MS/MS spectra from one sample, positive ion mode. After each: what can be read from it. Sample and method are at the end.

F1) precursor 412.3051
m/z 60.0814 14 C3H10N+; 67.0548 11 C5H7+; 72.0813 19 C4H10N+; 81.0703 12 C6H9+; 84.0812 20 C5H10N+; 85.0288 100 C4H5O2+; 95.0858 10 C7H11+; 112.1122 13 C7H14N+; 410.4097 27; 412.3052 63 C23H42NO5+ (precursor)
Call: acylcarnitine; CAR 16:2;O; C23H41NO5; [M+H]+. Eluted at 2.7 min.

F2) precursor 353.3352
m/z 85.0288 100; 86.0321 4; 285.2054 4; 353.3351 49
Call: Unassigned. Eluted at 2.7 min.

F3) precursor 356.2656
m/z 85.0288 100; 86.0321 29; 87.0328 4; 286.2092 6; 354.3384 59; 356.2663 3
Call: Not annotated. Eluted at 2.7 min.

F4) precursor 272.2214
m/z 55.0549 17 C4H7+; 57.0705 19 C4H9+; 67.0548 22 C5H7+; 69.0704 29 C5H9+; 81.0703 23 C6H9+ (C9H21NO3 lost); 95.0858 26 C7H11+ (C8H19NO3 lost); 254.2109 100 C15H28NO2+ (H2O lost); 254.2470 21; 255.2144 18; 270.2785 33
Call: Ion formula C15H30NO3+; adduct and structure open. Eluted at 2.7 min.

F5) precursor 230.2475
m/z 55.0550 8 C4H7+ (C10H25NO lost); 57.0706 11 C4H9+ (C10H23NO lost); 58.0658 74; 62.0607 10; 67.0548 11 C5H7+ (C9H25NO lost); 69.0704 11 C5H9+ (C9H23NO lost); 81.0703 8 C6H9+ (C8H23NO lost); 95.0858 9 C7H11+ (C7H21NO lost); 109.1014 9 C8H13+ (C6H19NO lost); 230.2474 100 C14H32NO+ (precursor)
Call: Ion formula C14H32NO+; adduct and structure open. Eluted at 2.8 min.

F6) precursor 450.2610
m/z 67.0548 45 C5H7+; 81.0704 56 C6H9+; 83.0496 50 C5H7O+; 86.0969 39 C5H12N+; 95.0858 39 C7H11+; 98.9845 48 H4O4P+; 104.1073 45 C5H14NO+; 309.2417 100 C19H33O3+ (C2H8NO4P lost); 311.2573 95 C19H35O3+ (C2H6NO4P lost); 393.0858 71
Call: Ion formula C21H41NO7P+; adduct and structure open. Likely class: Glycerophospholipids. Eluted at 2.8 min.

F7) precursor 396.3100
m/z 55.0550 4 C4H7+; 60.0814 13 C3H10N+; 67.0548 5 C5H7+; 69.0705 8 C5H9+; 70.0657 5 C4H8N+; 81.0703 6 C6H9+; 85.0288 100 C4H5O2+; 86.0321 4; 95.0858 5 C7H11+; 396.3100 59 C23H42NO4+ (precursor)
Call: Ion formula C23H42NO4+; adduct and structure open. Eluted at 2.8 min.

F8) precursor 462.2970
m/z 67.0548 28 C5H7+; 69.0704 16 C5H9+; 79.0547 14 C6H7+; 81.0703 32 C6H9+; 84.0812 17 C5H10N+; 95.0858 24 C7H11+; 290.2835 49 C20H36N+ (C3H9O6P lost); 308.2938 61 C20H38NO+ (C3H7O5P lost); 444.2862 44 C23H43NO5P+ (H2O lost); 462.2975 100 C23H45NO6P+ (precursor)
Call: Ion formula C23H45NO6P+; adduct and structure open. Likely class: Glycerophospholipids. Eluted at 2.9 min.

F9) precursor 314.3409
m/z 55.0550 15 C4H7+; 57.0705 35 C4H9+; 69.0704 20 C5H9+; 71.0860 21 C5H11+; 83.0858 14 C6H11+; 95.0858 11 C7H11+; 187.1117 15; 296.3302 100 C20H42N+ (H2O lost); 297.3342 21; 314.3407 58 C20H44NO+ (precursor)
Call: Tentative composition C20H44NO+. Eluted at 3.0 min.

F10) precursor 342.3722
m/z 55.0549 30 C4H7+; 57.0706 100 C4H9+; 67.0548 41 C5H7+; 69.0704 33 C5H9+; 71.0861 65 C5H11+; 81.0703 42 C6H9+; 85.1016 37 C6H13+; 91.0545 30; 95.0858 45 C7H11+; 324.3617 49 C22H46N+ (H2O lost)
Call: Tentative composition C22H48NO+. Eluted at 3.2 min.

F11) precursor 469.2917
m/z 62.0605 1; 85.0288 5 C4H5O2+; 295.3179 3; 313.3273 1; 343.2234 25 C20H32NaO3+ (C7H10O2 lost); 344.2271 6; 384.2499 1; 449.3192 1; 467.3313 2; 469.2914 100 C27H42NaO5+ (precursor)
Call: Ion formula C27H42NaO5+; adduct and structure open. This ion alone may not settle the call. Eluted at 3.2 min.

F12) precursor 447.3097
m/z 67.0548 7 C5H7+; 69.0705 8 C5H9+; 81.0704 12 C6H9+; 93.0702 7 C7H9+; 95.0858 100 C7H11+; 96.0891 7; 109.1013 11 C8H13+; 303.2311 73 C20H31O2+ (C7H12O3 lost); 304.2346 16; 321.2419 7 C20H33O3+ (C7H10O2 lost)
Call: Ion formula C27H43O5+; adduct and structure open. Eluted at 3.2 min.
Possible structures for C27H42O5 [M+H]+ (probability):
CC(C)CCCC(C)C1CCC2C(=CC(=O)OC3(C)CCC(O)CC3=O)C(=O)CCC21C (0.19)
something else (0.81)

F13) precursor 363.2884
m/z 67.0548 9 C5H7+; 69.0704 10 C5H9+; 81.0703 15 C6H9+; 93.0701 7 C7H9+; 95.0858 13 C7H11+; 109.0649 13; 123.0804 44 C8H11O+; 179.1428 46 C12H19O+ (C11H20O2 lost); 180.1464 6; 363.2883 100 C23H39O3+ (precursor)
Call: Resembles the [M+H]+ spectrum of FA 18:3 ethyl ester (m/z 307.2632); the precursor differs by +C3H4O. That gives C23H38O3 ([M+H]+). The scaffold is a hypothesis. Eluted at 3.3 min.

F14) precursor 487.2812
m/z 67.0548 36 C5H7+; 81.0704 31 C6H9+; 91.0546 37 C7H7+; 93.0702 29 C7H9+; 98.9845 100 H4O4P+; 127.0156 36 C2H8O4P+; 183.0415 28 C5H12O5P+; 269.2255 32 C20H29+; 287.2365 35 C20H31O+; 361.2731 77 C23H37O3+ (C2H7O4P lost)
Call: Ion C25H44O7P+, likely [M+H]+ of C25H43O7P; structure open. Likely class: Glycerophospholipids. Eluted at 3.5 min.
Possible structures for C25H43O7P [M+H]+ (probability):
CCCCCC=CCC=CCC=CCC=CCCCC(=O)OCC(O)COP(=O)(O)OCC (in silico) (0.17)
CCCCCC=CCC=CCC=CCC=CCCCC(=O)OC(CO)COP(=O)(O)OCC (in silico) (0.04)
something else (0.79)

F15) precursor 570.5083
m/z 57.0705 8 C4H9+; 60.0450 100 C2H6NO+; 67.0548 11 C5H7+; 69.0704 9 C5H9+; 81.0703 10 C6H9+; 95.0858 9 C7H11+; 184.0731 9; 270.2786 10 C17H36NO+; 280.2627 16 C18H34NO+; 298.2732 13 C18H36NO2+
Call: Ion formula C34H68NO5+; adduct and structure open. Eluted at 3.5 min.

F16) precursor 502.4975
m/z 67.0549 4; 79.0547 4; 82.0655 18 C5H8N+; 96.0811 4; 264.2679 100 C18H34N+; 265.2713 17; 502.4971 4 C34H64NO+ (precursor)
Call: Ion formula C34H64NO+; adduct and structure open. Eluted at 3.8 min.

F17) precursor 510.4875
m/z 67.0548 19 C5H7+; 81.0703 31 C6H9+; 82.0654 21 C5H8N+; 85.0290 40 C4H5O2+; 95.0858 23 C7H11+; 98.9845 19; 236.2372 18 C16H30N+; 264.2680 100 C18H34N+; 265.2699 18; 337.2738 26
Call: Level 3: Cer 18:1;O2/14:0 | C32H63NO3 | [M+H]+. Eluted at 3.9 min.

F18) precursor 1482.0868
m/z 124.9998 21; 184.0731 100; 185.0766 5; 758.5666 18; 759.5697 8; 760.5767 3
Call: Not annotated. Eluted at 4.0 min.

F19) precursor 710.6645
m/z 55.0549 7 C4H7+; 60.0451 100 C2H6NO+; 67.0548 9 C5H7+; 69.0705 7 C5H9+; 81.0703 9 C6H9+; 95.0859 8 C7H11+; 264.2679 11 C18H34N+; 292.2989 6 C20H38N+; 308.2941 13 C20H38NO+; 326.3044 10 C20H40NO2+
Call: Ion formula C44H88NO5+; adduct and structure open. Likely class: Sphingolipids. Eluted at 4.7 min.

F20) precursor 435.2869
m/z 57.0342 4 C3H5O+; 57.0706 7 C4H9+; 71.0861 4; 81.0704 4; 86.0968 7; 95.0858 5 C7H11+; 113.0000 82 CH6O4P+; 169.0258 100 C4H10O5P+; 170.0291 4; 184.0732 12
Call: Ion C22H44O6P+, likely [M+H]+ of C22H43O6P; structure open. Eluted at 5.8 min.
Possible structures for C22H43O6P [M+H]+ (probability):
CCCCCCCCC=CCCCCCCC=COCC(O)COP(=O)(O)OC (in silico) (0.15)
something else (0.85)

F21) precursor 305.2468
m/z 67.0548 18 C5H7+; 81.0702 18 C6H9+; 84.9601 39; 93.0702 16 C7H9+; 95.0858 17 C7H11+; 113.0598 100 C6H9O2+ (C14H24 lost); 197.8910 25; 253.8802 30; 276.8974 16; 305.2468 27 C20H33O2+ (precursor)
Call: Ion formula C20H33O2+; adduct and structure open. Eluted at 6.2 min.

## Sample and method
Source: Mus musculus
Acquired on: Q Exactive Plus
Study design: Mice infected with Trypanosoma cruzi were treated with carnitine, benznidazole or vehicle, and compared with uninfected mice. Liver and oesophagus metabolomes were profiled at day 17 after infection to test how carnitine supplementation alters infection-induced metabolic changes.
Strain: C3H/HeJ
Health: acute Chagas disease
Time: 17 days after infection
Method: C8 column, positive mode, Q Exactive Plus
Material: oesophagus
Treatment: infected, vehicle (water)
Title: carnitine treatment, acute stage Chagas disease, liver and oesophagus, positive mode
